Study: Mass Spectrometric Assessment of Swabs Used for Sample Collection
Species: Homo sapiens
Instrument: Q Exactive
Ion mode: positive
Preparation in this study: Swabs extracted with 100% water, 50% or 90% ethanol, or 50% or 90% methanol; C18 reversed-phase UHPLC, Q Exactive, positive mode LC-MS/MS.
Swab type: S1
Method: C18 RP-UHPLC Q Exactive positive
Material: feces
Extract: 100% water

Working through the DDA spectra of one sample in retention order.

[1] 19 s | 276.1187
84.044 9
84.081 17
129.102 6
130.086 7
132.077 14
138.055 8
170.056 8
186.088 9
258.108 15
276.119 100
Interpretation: Ion formula probably C10H18N3O6+. Another ion of the same compound would help confirm this.
Peaks:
- 276.119 precursor
- 258.108 C10H16N3O5+
- 186.088 C7H12N3O3+
- 170.056 C6H8N3O3+
- 138.055 C7H8NO2+
- 132.077 C4H10N3O2+
- 130.086 C6H12NO2+
- 129.102 C6H13N2O+
- 84.081 C5H10N+
- 84.044 C4H6NO+

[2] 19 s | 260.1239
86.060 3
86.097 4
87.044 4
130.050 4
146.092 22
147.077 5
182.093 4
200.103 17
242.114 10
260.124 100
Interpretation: Composition C10H18N3O5+; not identified further.
Peaks:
- 260.124 precursor
- 242.114 C10H16N3O4+
- 200.103 C8H14N3O3+
- 182.093 C8H12N3O2+
- 147.077 C5H11N2O3+
- 146.092 C5H12N3O2+
- 130.050 C5H8NO3+
- 87.044 C4H7O2+
- 86.097 C5H12N+
- 86.060 C4H8NO+

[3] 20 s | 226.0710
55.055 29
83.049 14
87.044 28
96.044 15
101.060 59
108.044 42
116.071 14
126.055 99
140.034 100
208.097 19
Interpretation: Composition C10H12NO5+; not identified further.
Peaks:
- 140.034 C6H6NO3+
- 126.055 C6H8NO2+
- 108.044 C6H6NO+
- 101.060 C5H9O2+
- 96.044 C5H6NO+
- 87.044 C4H7O2+
- 83.049 C5H7O+
- 55.055 C4H7+

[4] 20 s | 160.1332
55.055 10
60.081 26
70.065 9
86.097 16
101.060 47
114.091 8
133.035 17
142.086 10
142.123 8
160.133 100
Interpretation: Composition C8H18NO2+; not identified further.
Peaks:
- 160.133 precursor
- 142.123 C8H16NO+
- 114.091 C6H12NO+
- 101.060 C5H9O2+
- 86.097 C5H12N+
- 70.065 C4H8N+
- 60.081 C3H10N+
- 55.055 C4H7+

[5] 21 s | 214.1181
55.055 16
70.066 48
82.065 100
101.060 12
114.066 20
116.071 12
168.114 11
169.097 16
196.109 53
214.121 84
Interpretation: Unassigned.

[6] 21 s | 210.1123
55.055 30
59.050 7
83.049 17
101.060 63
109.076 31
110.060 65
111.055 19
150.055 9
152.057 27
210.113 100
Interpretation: Composition C11H16NO3+; not identified further.
Peaks:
- 210.113 precursor
- 150.055 C8H8NO2+
- 110.060 C6H8NO+
- 101.060 C5H9O2+
- 83.049 C5H7O+
- 59.050 C3H7O+
- 55.055 C4H7+
Possible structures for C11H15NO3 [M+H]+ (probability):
- 5-(4-methyl-2-oxo-1-pyridinyl)pentanoic acid, Cc1ccn(CCCCC(=O)O)c(=O)c1 0.06
- 5-(3-methyl-2-oxo-1-pyridinyl)pentanoic acid, Cc1cccn(CCCCC(=O)O)c1=O 0.04
- something else 0.90

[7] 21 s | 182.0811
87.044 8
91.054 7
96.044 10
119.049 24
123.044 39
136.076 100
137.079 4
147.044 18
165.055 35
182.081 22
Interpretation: Level 2: Tyrosine | C9H11NO3 | [M+H]+ | NC(Cc1ccc(O)cc1)C(=O)O.
Peaks:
- 182.081 precursor
- 165.055 C9H9O3+
- 147.044 C9H7O2+
- 136.076 C8H10NO+
- 123.044 C7H7O2+
- 119.049 C8H7O+
- 91.054 C7H7+

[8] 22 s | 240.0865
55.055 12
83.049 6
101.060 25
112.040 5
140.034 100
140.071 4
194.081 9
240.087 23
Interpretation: C11H14NO5+; most likely C11H13NO5 as [M+H]+. No structure assigned. Class: Pyridines and derivatives.
Peaks:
- 240.087 precursor
- 194.081 C10H12NO3+
- 140.071 C7H10NO2+
- 140.034 C6H6NO3+
- 112.040 C5H6NO2+
- 101.060 C5H9O2+
- 83.049 C5H7O+
- 55.055 C4H7+

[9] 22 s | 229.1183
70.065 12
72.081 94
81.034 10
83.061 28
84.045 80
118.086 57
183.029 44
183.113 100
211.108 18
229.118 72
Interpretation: Composition C10H17N2O4+; not identified further. Class: Carboxylic acids and derivatives.
Peaks:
- 229.118 precursor
- 211.108 C10H15N2O3+
- 183.113 C9H15N2O2+
- 118.086 C5H12NO2+
- 84.045 C4H6NO+
- 83.061 C4H7N2+
- 81.034 C5H5O+
- 72.081 C4H10N+
- 70.065 C4H8N+
Possible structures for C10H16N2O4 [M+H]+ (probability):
- Pyroglutamylvaline, CC(C)C(NC(=O)C1CCC(=O)N1)C(=O)O 0.18
- 3-(3,6-dioxo-5-propan-2-ylpiperazin-2-yl)propanoic acid, CC(C)C1NC(=O)C(CCC(=O)O)NC1=O 0.03
- something else 0.79

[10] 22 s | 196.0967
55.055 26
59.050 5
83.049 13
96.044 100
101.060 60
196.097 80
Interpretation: Composition C10H14NO3+; not identified further.
Peaks:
- 196.097 precursor
- 101.060 C5H9O2+
- 96.044 C5H6NO+
- 83.049 C5H7O+
- 59.050 C3H7O+
- 55.055 C4H7+
Possible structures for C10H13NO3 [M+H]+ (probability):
- 5-(4-oxo-1-pyridinyl)pentanoic acid, O=C(O)CCCCn1ccc(=O)cc1 0.14
- O=C([O-])CCCC[n+]1cccc(O)c1 (in silico) 0.03
- something else 0.83

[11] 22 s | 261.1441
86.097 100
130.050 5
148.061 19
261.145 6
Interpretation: Neutral formula C11H20N2O5 ([M+H]+); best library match Leu-Glu, SMILES CC(C)CC(N)C(=O)NC(CCC(=O)O)C(=O)O. Regioisomers cannot be ruled out by MS2.
Peaks:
- 261.145 precursor
- 148.061 C5H10NO4+
- 130.050 C5H8NO3+
- 86.097 C5H12N+

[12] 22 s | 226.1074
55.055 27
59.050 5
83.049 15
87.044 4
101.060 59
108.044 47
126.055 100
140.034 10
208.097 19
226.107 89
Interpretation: C11H16NO4+; most likely C11H15NO4 as [M+H]+. No structure assigned.
Peaks:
- 226.107 precursor
- 208.097 C11H14NO3+
- 140.034 C6H6NO3+
- 126.055 C6H8NO2+
- 108.044 C6H6NO+
- 101.060 C5H9O2+
- 87.044 C4H7O2+
- 83.049 C5H7O+
- 59.050 C3H7O+
- 55.055 C4H7+

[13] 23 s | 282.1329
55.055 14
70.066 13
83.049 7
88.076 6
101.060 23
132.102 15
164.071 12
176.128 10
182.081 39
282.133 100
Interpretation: Ion formula probably C14H20NO5+. Another ion of the same compound would help confirm this.
Peaks:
- 282.133 precursor
- 182.081 C9H12NO3+
- 164.071 C9H10NO2+
- 132.102 C6H14NO2+
- 101.060 C5H9O2+
- 88.076 C4H10NO+
- 83.049 C5H7O+
- 70.066 C4H8N+
- 55.055 C4H7+

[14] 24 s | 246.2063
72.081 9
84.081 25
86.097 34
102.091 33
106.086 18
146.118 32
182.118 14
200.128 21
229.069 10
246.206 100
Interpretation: Composition C13H28NO3+; not identified further.
Peaks:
- 246.206 precursor
- 146.118 C7H16NO2+
- 106.086 C4H12NO2+
- 102.091 C5H12NO+
- 86.097 C5H12N+
- 84.081 C5H10N+
- 72.081 C4H10N+
Possible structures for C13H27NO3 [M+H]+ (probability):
- CC1(C)CC(O)CC(C)(C)N1CCOCCO (in silico) 0.13
- CC(C)(O)CON1C(C)(C)CC(O)CC1(C)C 0.04
- something else 0.83

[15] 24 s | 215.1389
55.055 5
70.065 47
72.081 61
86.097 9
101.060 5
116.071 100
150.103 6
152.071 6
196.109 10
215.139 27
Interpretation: C10H18N2O3, [M+H]+: Valylproline or an isomer (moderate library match). CC(C)C(N)C(=O)N1CCCC1C(=O)O.
Peaks:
- 215.139 precursor
- 152.071 C8H10NO2+
- 116.071 C5H10NO2+
- 86.097 C5H12N+
- 72.081 C4H10N+
- 70.065 C4H8N+
- 55.055 C4H7+

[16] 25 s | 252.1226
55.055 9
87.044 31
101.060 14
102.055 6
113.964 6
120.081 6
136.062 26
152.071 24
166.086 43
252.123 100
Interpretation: Composition C13H18NO4+; not identified further.
Peaks:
- 252.123 precursor
- 166.086 C9H12NO2+
- 152.071 C8H10NO2+
- 120.081 C8H10N+
- 102.055 C4H8NO2+
- 101.060 C5H9O2+
- 87.044 C4H7O2+
- 55.055 C4H7+

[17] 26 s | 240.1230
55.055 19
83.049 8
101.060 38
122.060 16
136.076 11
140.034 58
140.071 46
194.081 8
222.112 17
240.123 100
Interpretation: C12H18NO4+; most likely C12H17NO4 as [M+H]+. No structure assigned.
Peaks:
- 240.123 precursor
- 194.081 C10H12NO3+
- 140.071 C7H10NO2+
- 140.034 C6H6NO3+
- 136.076 C8H10NO+
- 122.060 C7H8NO+
- 101.060 C5H9O2+
- 83.049 C5H7O+
- 55.055 C4H7+

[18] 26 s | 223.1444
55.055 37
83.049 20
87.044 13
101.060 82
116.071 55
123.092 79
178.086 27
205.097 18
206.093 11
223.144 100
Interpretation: Composition C12H19N2O2+; not identified further.
Peaks:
- 223.144 precursor
- 178.086 C10H12NO2+
- 123.092 C7H11N2+
- 116.071 C5H10NO2+
- 101.060 C5H9O2+
- 87.044 C4H7O2+
- 83.049 C5H7O+
- 55.055 C4H7+

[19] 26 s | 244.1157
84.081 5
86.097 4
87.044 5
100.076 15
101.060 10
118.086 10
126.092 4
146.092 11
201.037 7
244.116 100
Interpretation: Composition C9H19NNaO5+; not identified further. Another ion of the same compound would help confirm this.
Peaks:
- 244.116 precursor
- 126.092 C7H12NO+
- 118.086 C5H12NO2+
- 101.060 C5H9O2+
- 100.076 C5H10NO+
- 87.044 C4H7O2+
- 86.097 C5H12N+
- 84.081 C5H10N+

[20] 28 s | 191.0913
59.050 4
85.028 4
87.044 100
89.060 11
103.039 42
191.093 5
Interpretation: Composition C8H15O5+; not identified further.
Peaks:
- 191.093 precursor
- 103.039 C4H7O3+
- 89.060 C4H9O2+
- 87.044 C4H7O2+
- 85.028 C4H5O2+
- 59.050 C3H7O+
